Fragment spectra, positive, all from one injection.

{"title": 1, "selected_ion_mz": 205.0860, "charge": "1+", "energy": 30, "ions": [[149.0233, 100, "C8H5O3+"]]}
Assignment: Composition C12H13O3+; not identified further. Possibly formed in the source. (p = 0.99). Eluted at 8.5 min.

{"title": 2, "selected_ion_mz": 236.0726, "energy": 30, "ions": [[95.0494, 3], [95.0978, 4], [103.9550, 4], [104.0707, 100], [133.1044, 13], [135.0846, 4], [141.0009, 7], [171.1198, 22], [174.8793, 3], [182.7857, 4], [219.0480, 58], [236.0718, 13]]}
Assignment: Unassigned. Eluted at 8.5 min.

{"title": 3, "selected_ion_mz": 324.2170, "charge": "1+", "energy": 30, "ions": [[80.9478, 21], [149.0235, 100, "C8H5O3+"], [205.0858, 10], [218.9887, 7], [304.2284, 5]]}
Assignment: C18H30NO4+; most likely C18H26O4 as [M+NH4]+. No structure assigned. Class: Benzene and substituted derivatives. (p = 0.98). Eluted at 8.5 min.

{"title": 4, "selected_ion_mz": 191.0703, "charge": "1+", "energy": 30, "ions": [[121.0285, 3], [149.0233, 100, "C8H5O3+"]]}
Assignment: Composition C11H11O3+; not identified further. (p = 0.99). Eluted at 8.5 min.
Chance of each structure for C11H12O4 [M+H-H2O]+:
- 40% 2-propoxycarbonylbenzoic acid, CCCOC(=O)c1ccccc1C(=O)O
- 60% not listed

{"title": 5, "selected_ion_mz": 130.1591, "charge": "1+", "energy": 30, "ions": [[74.0965, 9, "C4H12N+"], [88.1121, 48, "C5H14N+"], [130.1590, 100, "precursor"]]}
Assignment: Composition C8H20N+; not identified further. Class: Organonitrogen compounds. (p = 1.00). Eluted at 8.5 min.

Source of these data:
Organism or sample type: Homo sapiens
Instrument: Thermo Q Exactive HF hybrid Orbitrap
Study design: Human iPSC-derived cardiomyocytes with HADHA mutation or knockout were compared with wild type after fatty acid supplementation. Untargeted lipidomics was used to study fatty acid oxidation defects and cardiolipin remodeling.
Run details: mass range: lowmz; material: iPSC-derived cardiomyocytes; treatment: fatty acid supplementation; method: reversed phase C18, positive mode; genotype: wild type; time: 12 days
Title: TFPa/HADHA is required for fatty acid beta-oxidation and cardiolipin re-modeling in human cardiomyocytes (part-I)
